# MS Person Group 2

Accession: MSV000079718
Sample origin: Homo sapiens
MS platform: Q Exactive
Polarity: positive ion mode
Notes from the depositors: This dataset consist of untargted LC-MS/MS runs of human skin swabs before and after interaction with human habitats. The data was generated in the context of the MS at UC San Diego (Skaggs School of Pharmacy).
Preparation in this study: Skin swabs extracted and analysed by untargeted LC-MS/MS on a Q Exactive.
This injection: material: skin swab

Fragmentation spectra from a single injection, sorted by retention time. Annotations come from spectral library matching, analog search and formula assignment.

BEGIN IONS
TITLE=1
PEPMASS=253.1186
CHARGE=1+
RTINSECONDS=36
97.0653 14 C6H9O+
120.0810 3 C8H10N+
121.0399 7 C6H5N2O+
126.0440 3
139.0503 57 C6H7N2O2+
140.0541 4
162.0914 4 C10H12NO+
217.0926 3
235.1076 4 C12H15N2O3+
253.1182 100 C12H17N2O4+ (precursor)
END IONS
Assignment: C12H17N2O4+; most likely C12H16N2O4 as [M+H]+. No structure assigned.

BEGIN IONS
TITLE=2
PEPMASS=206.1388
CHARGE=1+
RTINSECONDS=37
76.0763 100 C3H10NO+
85.0654 5 C5H9O+
95.0496 5 C6H7O+
102.0554 29 C4H8NO2+ (piece *C(=O)NCCCO)
103.0757 6 C5H11O2+ (piece *C(O)C(C)(C)CO)
120.0810 6
126.0439 6
170.1175 20 C9H16NO2+
188.1281 44 C9H18NO3+
189.1314 5
206.1387 85 C9H20NO4+ (precursor)
END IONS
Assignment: C9H19NO4, seen as [M+H]+. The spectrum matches Dexpanthenol, CC(C)(CO)C(O)C(=O)NCCCO (MSI level 2). Compound class: Lipids and lipid-like molecules > Fatty Acyls.

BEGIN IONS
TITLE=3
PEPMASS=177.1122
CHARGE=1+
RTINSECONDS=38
89.0603 100 C4H9O2+
90.0635 5
119.0494 6
123.0571 4
126.0440 7
133.0860 7 C6H13O3+
160.0505 6
177.1118 21 C8H17O4+ (precursor)
END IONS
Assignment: Composition C8H17O4+; not identified further.

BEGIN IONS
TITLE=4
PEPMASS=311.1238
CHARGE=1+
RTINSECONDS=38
84.0450 32 C4H6NO+
89.0611 17
118.0865 15
123.0442 22 C7H7O2+
130.0501 17 C5H8NO3+
136.0758 91 C8H10NO+
139.0521 13
147.0439 14 C9H7O2+
165.0546 100 C9H9O3+
166.0581 11
180.0882 17
182.0812 84 C9H12NO3+
183.0853 10
195.1228 26
202.0864 14 C12H12NO2+
248.0911 11 C13H14NO4+
294.1022 10
311.1247 28 C14H19N2O6+ (precursor)
END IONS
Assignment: Formula C14H18N2O6, ion [M+H]+. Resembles Glutamyltyrosine (NC(CCC(=O)NC(Cc1ccc(O)cc1)C(=O)O)C(=O)O) but not peak for peak; possibly an isomer.

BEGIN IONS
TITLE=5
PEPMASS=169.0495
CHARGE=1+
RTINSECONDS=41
81.0704 57 C6H9+
83.0497 92 C5H7O+
85.0290 49 C4H5O2+
95.0496 90 C6H7O+
95.0860 32
109.0287 30 C6H5O2+
109.0651 86
111.0444 64 C6H7O2+
111.0807 48
123.0806 57
124.0759 45
125.0599 62 C7H9O2+
139.0390 48 C7H7O3+
141.0545 43 C7H9O3+
141.0910 47
151.0389 90 C8H7O3+
153.0909 58
169.0494 100 C8H9O4+ (precursor)
END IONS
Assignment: Composition C8H9O4+; not identified further.

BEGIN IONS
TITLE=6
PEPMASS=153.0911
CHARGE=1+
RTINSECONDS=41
79.0548 7 C6H7+
81.0705 8 C6H9+
93.0704 12 C7H9+
95.0496 100 C6H7O+
95.0860 8 C7H11+
97.0652 13 C6H9O+
99.0445 11 C5H7O2+
105.0389 25
107.0495 9 C7H7O+
109.0651 19 C7H9O+
111.0445 13 C6H7O2+
111.0808 25 C7H11O+
113.9640 21
125.0604 8 C7H9O2+
131.9743 10
132.0438 11
137.0233 12
153.0910 13 C9H13O2+ (precursor)
END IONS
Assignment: Composition C9H13O2+; not identified further.

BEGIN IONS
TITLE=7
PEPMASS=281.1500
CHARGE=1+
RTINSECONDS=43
85.0298 6
91.0557 4
116.0723 6
119.0507 6
120.0823 5
136.0645 15
136.0758 100 C8H10NO+
137.0793 12
165.0567 5
167.0706 9 C9H11O3+
182.0841 14 C12H10N2+•
199.1080 11 C9H15N2O3+
221.0820 5 C12H13O4+
253.0059 6
255.0445 6
271.0124 20
273.0557 6
281.1540 9
END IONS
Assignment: C14H21N2O4+; most likely C14H20N2O4 as [M+H]+. No structure assigned. Class: Carboxylic acids and derivatives.

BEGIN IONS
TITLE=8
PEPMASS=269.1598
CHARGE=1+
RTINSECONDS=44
87.0446 10 C4H7O2+
89.0603 92 C4H9O2+
90.0635 5
101.0601 100 C5H9O2+
102.0635 7
107.0707 16 C4H11O3+
119.0707 6 C5H11O3+
133.0860 18 C6H13O3+
145.0860 37 C7H13O3+
151.0965 13 C6H15O4+
163.0965 20 C7H15O4+
175.0966 5 C8H15O4+
207.1228 7 C9H19O5+
269.1596 25 C11H25O7+ (precursor)
END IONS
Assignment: C11H25O7+; most likely C11H24O7 as [M+H]+. No structure assigned. Class: Glycerolipids.
Possible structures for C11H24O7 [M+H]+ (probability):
- 1,3-bis[2-(2-hydroxyethoxy)ethoxy]propan-2-ol, OCCOCCOCC(O)COCCOCCO 15%
- OCCOCCOCCOCC(O)COCCO (in silico) 8%
- OCCOCCOCCOCCOCC(O)CO 8%
- 2-[2-[1,3-bis(2-hydroxyethoxy)propan-2-yloxy]ethoxy]ethanol, OCCOCCOC(COCCO)COCCO 4%
- something else 65%

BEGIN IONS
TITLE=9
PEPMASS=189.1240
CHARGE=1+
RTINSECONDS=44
81.0705 5 C6H9+
86.0970 100 C5H12N+
87.1003 6
95.0495 5 C6H7O+
105.9634 8
121.9663 9
130.1227 4 C7H16NO+
132.1020 74 C6H14NO2+
133.1059 6
137.0596 5
139.9824 5
142.1227 20
143.1176 49 C7H15N2O+
167.9768 10
189.1230 6 C8H17N2O3+ (precursor)
END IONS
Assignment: Composition C8H17N2O3+; not identified further. Class: Carboxylic acids and derivatives.

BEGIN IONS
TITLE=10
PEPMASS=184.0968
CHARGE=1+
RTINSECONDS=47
85.0290 17 C4H5O2+
87.0446 36 C4H7O2+
95.0496 18 C6H7O+
97.0653 25 C6H9O+
98.0605 100 C5H8NO+
102.0918 19 C5H12NO+
109.0652 33 C7H9O+
113.0964 19 C7H13O+
121.0650 32 C8H9O+
125.0600 30 C7H9O2+
125.0963 17
125.1074 27
126.0915 94 C7H12NO+
138.0914 39 C8H12NO+
139.0755 18 C8H11O2+
149.0598 18 C9H9O2+
166.0862 73 C9H12NO2+
184.0966 35 C9H14NO3+ (precursor)
END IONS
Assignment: Composition C9H14NO3+; not identified further.

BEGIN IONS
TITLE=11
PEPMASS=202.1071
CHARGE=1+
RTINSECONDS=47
83.0497 12 C5H7O+
84.0450 12 C4H6NO+
86.0606 82 C4H8NO+
87.0446 13 C4H7O2+
97.0653 11 C6H9O+
98.0605 18 C5H8NO+
99.0445 100 C5H7O2+
101.0601 26 C5H9O2+
104.0710 24 C4H10NO2+
109.0652 21 C7H9O+
111.0443 35 C6H7O2+
125.0599 11 C7H9O2+
129.0548 21 C6H9O3+
139.0753 11 C8H11O2+
156.1383 17
166.0861 21 C9H12NO2+
167.0703 21 C9H11O3+
184.0967 40 C9H14NO3+
END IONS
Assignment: Composition C9H16NO4+; not identified further. May be an in-source fragment.

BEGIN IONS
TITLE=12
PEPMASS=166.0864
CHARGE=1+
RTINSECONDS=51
84.9603 4
103.0545 4 C8H7+
120.0810 100 C8H10N+
121.0843 11
166.0861 4 C9H12NO2+ (precursor)
END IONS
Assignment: C9H11NO2, seen as [M+H]+. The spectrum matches Phenylalanine, NC(Cc1ccccc1)C(=O)O (MSI level 2). May be an in-source fragment of 11.

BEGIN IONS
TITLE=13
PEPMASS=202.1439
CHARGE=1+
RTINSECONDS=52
81.0705 16 C6H9+
83.0497 13 C5H7O+
86.0606 68 C4H8NO+
87.0446 37 C4H7O2+
98.0605 12 C5H8NO+
99.0445 37 C5H7O2+
101.0601 30 C5H9O2+
104.0710 11 C4H10NO2+
109.0651 14 C7H9O+
111.0443 42 C6H7O2+
116.1073 16 C6H14NO+
129.0547 29 C6H9O3+
141.0910 24 C8H13O2+
169.0860 22
184.0971 15
184.1332 100 C10H18NO2+
185.1366 14
202.1437 28 C10H20NO3+ (precursor)
END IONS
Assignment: C10H20NO3+; most likely C10H19NO3 as [M+H]+. No structure assigned.

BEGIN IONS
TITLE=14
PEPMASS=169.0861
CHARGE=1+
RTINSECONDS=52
79.0548 17 C6H7+
81.0705 58 C6H9+
95.0496 20 C6H7O+
95.0860 47 C7H11+
97.0652 28 C6H9O+
99.0446 15 C5H7O2+
99.0809 27 C6H11O+
109.0289 15 C6H5O2+
109.0651 95 C7H9O+
111.0444 72 C6H7O2+
111.0807 28 C7H11O+
123.0806 76
125.0600 29 C7H9O2+
127.0754 16 C7H11O2+
141.0547 35 C7H9O3+
141.0910 100 C8H13O2+
151.0755 42 C9H11O2+
169.0858 28 C9H13O3+ (precursor)
END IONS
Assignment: Composition C9H13O3+; not identified further.

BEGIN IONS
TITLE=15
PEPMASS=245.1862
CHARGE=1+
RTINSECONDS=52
83.0504 9
86.0970 26 C5H12N+
99.0444 9 C5H7O2+
114.0918 13 C6H12NO+
115.0873 10 C5H11N2O+
116.0709 100 C5H10NO2+
118.0866 19 C5H12NO2+
123.0444 10 C7H7O2+
132.1019 16 C6H14NO2+
182.1539 60 C11H20NO+
183.1575 9
199.0644 14
201.1236 19 C9H17N2O3+
203.0233 10
217.0751 22
227.1751 28 C12H23N2O2+
228.1623 22
245.1858 26 C12H25N2O3+ (precursor)
END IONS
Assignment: C12H25N2O3+; most likely C12H24N2O3 as [M+H]+. No structure assigned.

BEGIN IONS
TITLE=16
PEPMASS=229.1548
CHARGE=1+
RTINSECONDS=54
84.0450 71 C4H6NO+
85.0482 4
86.0970 66 C5H12N+
90.0919 4 C4H12NO+
116.0709 28 C5H10NO2+
118.0865 65 C5H12NO2+
125.0599 4 C7H9O2+
130.1227 9 C7H16NO+
138.0913 10 C8H12NO+
151.0754 11 C9H11O2+
155.1177 8 C8H15N2O+
167.0703 93
168.0735 12
169.0860 14 C9H13O3+
183.1129 100 C9H15N2O2+
184.1166 14
203.0227 6
229.1544 32 C11H21N2O3+ (precursor)
END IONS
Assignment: C11H21N2O3+; most likely C11H20N2O3 as [M+H]+. No structure assigned.

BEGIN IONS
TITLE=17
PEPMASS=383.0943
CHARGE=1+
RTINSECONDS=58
85.0296 1
103.0399 1 C4H7O3+
107.0867 1
120.0819 1
125.0977 3
127.0408 3
143.1082 3
183.1016 1 C10H15O3+
184.0758 1
185.0423 18 C6H10NaO5+
186.0476 1
217.0770 2
221.0420 14 C9H10NaO5+
222.0475 1
223.0393 10
225.0370 10 C8H10NaO6+
252.0768 5
383.0948 100 C15H20NaO10+ (precursor)
END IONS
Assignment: C15H20NaO10+; most likely C15H20O10 as [M+Na]+. No structure assigned.
Possible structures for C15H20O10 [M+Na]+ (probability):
- Glucosyringic acid, COc1cc(C(=O)O)cc(OC)c1OC1OC(CO)C(O)C(O)C1O 6%
- Benzoic acid + 1O, 2MeO, O-Hex, COc1cc(C(=O)OC2OC(CO)C(O)C(O)C2O)cc(OC)c1O 6%
- something else 88%

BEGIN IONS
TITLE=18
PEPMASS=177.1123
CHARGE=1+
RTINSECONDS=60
89.0603 100 C4H9O2+
90.0636 5
91.0549 4 C7H7+
97.0653 15 C6H9O+
109.0412 12
118.0466 33
119.0494 13
120.0810 6
127.0517 7
133.0861 5 C6H13O3+
137.0601 4
141.0582 6
141.0910 8 C8H13O2+
147.0441 11
150.0620 24
159.0671 5
161.0602 5
177.1122 14 C8H17O4+ (precursor)
END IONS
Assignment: Composition C8H17O4+; not identified further.

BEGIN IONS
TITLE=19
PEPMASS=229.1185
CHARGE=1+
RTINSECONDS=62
84.0450 68 C4H6NO+ (piece *C1CCC(=O)N1)
86.0970 5 C5H12N+
116.0709 10 C5H10NO2+
118.0865 61 C5H12NO2+
138.0914 8 C8H12NO+
155.1178 8 C8H15N2O+
183.1128 100 C9H15N2O2+
184.1163 12
229.1185 13 C10H17N2O4+ (precursor)
END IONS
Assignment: C10H16N2O4, seen as [M+H]+. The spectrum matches Pyroglutamylvaline, CC(C)C(NC(=O)C1CCC(=O)N1)C(=O)O (MSI level 2). Stereochemistry is not determined. Belongs to Organic acids and derivatives / Carboxylic acids and derivatives.

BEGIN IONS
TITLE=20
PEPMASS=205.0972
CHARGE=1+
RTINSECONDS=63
118.0653 8 C8H8N+
132.0808 4 C9H10N+
144.0808 12 C10H10N+
146.0599 72 C9H8NO+
147.0634 8
159.0916 8 C10H11N2+
188.0704 100 C11H10NO2+
189.0738 15
END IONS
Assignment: Neutral formula C11H12N2O2 ([M+H]+); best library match Tryptophan, SMILES NC(Cc1c[nH]c2ccccc12)C(=O)O. Ambiguous: O=C(O)CNCc1c[nH]c2ccccc12 fits too.

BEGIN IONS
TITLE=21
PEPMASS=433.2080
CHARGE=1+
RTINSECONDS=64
146.0601 21 C9H8NO+
188.0706 100 C11H10NO2+
189.0740 15
205.0971 30 C11H13N2O2+
206.1007 5
303.0866 4 C16H15O6+
END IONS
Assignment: C21H29N4O6+; most likely C21H28N4O6 as [M+H]+. No structure assigned.

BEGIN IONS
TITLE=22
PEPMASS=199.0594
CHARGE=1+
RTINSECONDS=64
95.0496 28 C6H7O+
123.0443 19 C7H7O2+
140.0468 100 C7H8O3+•
141.0499 9
153.0911 4
155.0702 25 C8H11O3+
181.0495 7 C9H9O4+
END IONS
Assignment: Tentative: Syringic acid (C9H10O5, [M+H]+), COc1cc(C(=O)O)cc(OC)c1O, or a close isomer.

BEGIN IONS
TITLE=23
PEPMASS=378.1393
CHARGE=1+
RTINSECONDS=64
85.0290 13 C4H5O2+
95.0506 7
97.0290 4 C5H5O2+
123.0442 16 C7H7O2+
127.0393 5 C6H7O3+
140.0468 52 C7H8O3+•
141.0506 5
145.0496 5 C6H9O4+
155.0703 62 C8H11O3+
156.0759 7
180.0868 5 C6H14NO5+
181.0495 12 C9H9O4+
199.0601 100 C9H11O5+
200.0634 12
END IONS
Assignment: Glucosyringic acid, COc1cc(C(=O)O)cc(OC)c1OC1OC(CO)C(O)C(O)C1O or a close isomer (C15H20O10, [M+NH4]+).
Possible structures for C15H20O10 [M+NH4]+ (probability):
- Glucosyringic acid, COc1cc(C(=O)O)cc(OC)c1OC1OC(CO)C(O)C(O)C1O 40%
- Benzoic acid + 1O, 2MeO, O-Hex, COc1cc(C(=O)OC2OC(CO)C(O)C(O)C2O)cc(OC)c1O 12%
- something else 48%

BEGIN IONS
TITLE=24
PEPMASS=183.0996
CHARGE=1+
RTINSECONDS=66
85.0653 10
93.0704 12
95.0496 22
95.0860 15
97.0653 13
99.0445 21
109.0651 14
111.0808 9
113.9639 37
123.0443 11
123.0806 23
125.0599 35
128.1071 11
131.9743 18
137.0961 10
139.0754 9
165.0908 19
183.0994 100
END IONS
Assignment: Best formula C6H10N6O as [M+H]+; not identified further.

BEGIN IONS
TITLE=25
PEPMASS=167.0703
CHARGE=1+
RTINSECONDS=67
79.0548 28 C6H7+
81.0704 39 C6H9+
84.9602 59
85.0653 44 C5H9O+
93.0703 31 C7H9+
95.0859 36 C7H11+
97.0652 32 C6H9O+
107.0859 56
109.0651 100 C7H9O+
111.0444 33 C6H7O2+
120.0810 44
121.0649 35 C8H9O+
123.0806 49
125.0598 87 C7H9O2+
141.0546 28 C7H9O3+
149.0597 87 C9H9O2+
151.0754 29
167.0701 65 C9H11O3+ (precursor)
END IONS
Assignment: Precursor ion composition C9H11O3+; no structure assigned.

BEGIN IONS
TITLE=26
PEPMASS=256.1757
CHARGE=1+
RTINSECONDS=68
89.0603 100 C4H9O2+ (piece *CCOCCO)
90.0636 5
133.0860 69 C6H13O3+ (piece *CCOCCOCCO)
134.0893 5
151.0964 6 C6H15O4+ (piece *OCCOCCOCCO)
177.1122 10 C8H17O4+ (piece *CCOCCOCCOCCO)
195.1227 5 C8H19O5+ (piece *OCCOCCOCCOCCO)
239.1488 79 C10H23O6+
240.1521 11
END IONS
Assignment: [M+NH4]+ of C10H22O6: pentaethylene glycol, OCCOCCOCCOCCOCCO. Class: Organooxygen compounds.
Possible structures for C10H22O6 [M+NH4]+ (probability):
- pentaethylene glycol, OCCOCCOCCOCCOCCO 91%
- something else 9%

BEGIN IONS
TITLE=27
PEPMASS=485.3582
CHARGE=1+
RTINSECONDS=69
84.0820 9
102.0918 91 C5H12NO+
123.1185 6
128.1085 7
184.1695 58 C11H22NO+
185.1752 8
202.1081 10 C9H16NO4+
302.1966 16 C15H28NO5+
385.2751 8 C25H37O3+
485.3583 100 C26H49N2O6+ (precursor)
END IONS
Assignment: C26H49N2O6+; most likely C26H48N2O6 as [M+H]+. No structure assigned. Class: Piperidines.
Possible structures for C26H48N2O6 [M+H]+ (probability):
- CC1(C)CC(OC(=O)CCC(=O)OC2CC(C)(C)N(CCO)C(C)(C)C2)CC(C)(C)N1CCO 49%
- CCON1C(C)(C)CC(OC(=O)CCC(=O)OC2CC(C)(C)N(OCC)C(C)(C)C2)CC1(C)C 5%
- something else 46%

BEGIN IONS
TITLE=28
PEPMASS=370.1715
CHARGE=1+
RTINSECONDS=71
85.0290 52 C4H5O2+
86.0975 6
97.0289 19 C5H5O2+
99.0451 10 C5H7O2+
103.0394 82 C4H7O3+
109.0299 16
116.0714 6
127.0391 100 C6H7O3+
128.0437 6
145.0496 64 C6H9O4+
163.0600 48 C6H11O5+
171.1516 5
173.0919 19
187.0629 5
215.0604 5
238.0969 12
271.0843 4
307.1079 5
END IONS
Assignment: C14H28NO10+; most likely C14H24O10 as [M+NH4]+. No structure assigned. Class: Saccharolipids.
Possible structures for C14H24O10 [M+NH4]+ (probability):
- CCOC1OC(COC(=O)CC(C)(O)CC(=O)O)C(O)C(O)C1O 23%
- CCOC1OC(CO)C(OC(=O)CC(C)(O)CC(=O)O)C(O)C1O 7%
- something else 70%

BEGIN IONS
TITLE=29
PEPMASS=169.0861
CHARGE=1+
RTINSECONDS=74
79.0548 13 C6H7+
81.0705 35 C6H9+
93.0704 14 C7H9+
95.0496 18 C6H7O+
95.0860 31 C7H11+
101.0601 17 C5H9O2+
105.0702 33 C8H9+
107.0859 24 C8H11+
109.0651 80 C7H9O+
111.0443 21 C6H7O2+
123.0806 100
124.0758 25
125.0599 24 C7H9O2+
133.0648 73 C9H9O+
141.0547 26 C7H9O3+
151.0753 53 C9H11O2+
153.0909 15
169.0858 42 C9H13O3+ (precursor)
END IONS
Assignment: Composition C9H13O3+; not identified further.
